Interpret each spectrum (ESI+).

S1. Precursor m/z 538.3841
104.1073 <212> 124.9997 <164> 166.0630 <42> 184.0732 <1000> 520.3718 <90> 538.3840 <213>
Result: lysophosphatidylcholine; LPC 19:0; C27H56NO7P; [M+H]+. tR 14.0 min. CE 15.
Peak formulas, by exact mass: 538.3840: C27H57NO7P+ precursor; 184.0732: C5H15NO4P+; 166.0630: C5H13NO3P+; 124.9997: C2H6O4P+; 104.1073: C5H14NO+

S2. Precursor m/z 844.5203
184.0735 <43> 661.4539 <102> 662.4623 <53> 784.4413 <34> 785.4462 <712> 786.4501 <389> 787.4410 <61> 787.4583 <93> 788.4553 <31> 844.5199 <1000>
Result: Unknown. tR 14.2 min. CE 15.

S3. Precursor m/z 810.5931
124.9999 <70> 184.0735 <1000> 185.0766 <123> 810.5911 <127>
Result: Ion C46H85NO8P+, likely [M+H]+ of C46H84NO8P; structure open. Likely class: Glycerophospholipids. (p = 0.97). tR 14.8 min. CE 15.
Peak formulas, by exact mass: 184.0735: C5H15NO4P+; 124.9999: C2H6O4P+

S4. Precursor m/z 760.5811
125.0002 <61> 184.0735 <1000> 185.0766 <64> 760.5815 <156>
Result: Ion C42H83NO8P+, likely [M+H]+ of C42H82NO8P; structure open. Likely class: Glycerophospholipids. (p = 0.96). tR 14.8 min. CE 15.
Peak formulas, by exact mass: 760.5815: C42H83NO8P+ precursor; 184.0735: C5H15NO4P+; 125.0002: C2H6O4P+

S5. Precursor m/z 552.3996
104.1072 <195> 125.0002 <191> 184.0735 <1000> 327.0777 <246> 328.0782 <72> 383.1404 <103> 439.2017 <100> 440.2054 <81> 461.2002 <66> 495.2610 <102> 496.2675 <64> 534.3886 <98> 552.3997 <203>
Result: LPC 20:0, C28H58NO7P, [M+H]+; lysophosphatidylcholine by its class-specific fragments. Branching and the place of the chain on the backbone are not determined. tR 14.8 min. CE 15.
Peak formulas, by exact mass: 552.3997: C28H59NO7P+ precursor; 184.0735: C5H15NO4P+; 125.0002: C2H6O4P+; 104.1072: C5H14NO+

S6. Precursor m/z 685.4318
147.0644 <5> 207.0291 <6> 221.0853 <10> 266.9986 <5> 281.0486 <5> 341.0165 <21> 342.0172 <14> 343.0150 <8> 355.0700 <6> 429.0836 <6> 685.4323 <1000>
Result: Unknown. tR 14.9 min. CE 15.

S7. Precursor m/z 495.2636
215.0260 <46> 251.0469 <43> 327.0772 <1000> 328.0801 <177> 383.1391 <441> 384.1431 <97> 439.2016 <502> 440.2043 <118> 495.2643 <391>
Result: Putatively Tris(tert-butylphenyl) phosphate (C30H39O4P, [M+H]+): CC(C)(C)c1ccccc1OP(=O)(Oc1ccccc1C(C)(C)C)Oc1ccccc1C(C)(C)C. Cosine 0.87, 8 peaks. tR 15.0 min. CE 15.
Peak formulas, by exact mass: 495.2643: C30H40O4P+ precursor; 327.0772: C18H16O4P+

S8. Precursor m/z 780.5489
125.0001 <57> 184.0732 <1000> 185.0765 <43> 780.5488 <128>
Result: Composition C42H80NNaO8P+; not identified further. This ion alone may not settle the call. (p = 0.97). tR 15.4 min. CE 15.

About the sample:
Mass spectrometer: Waters SYNAPT G2-S
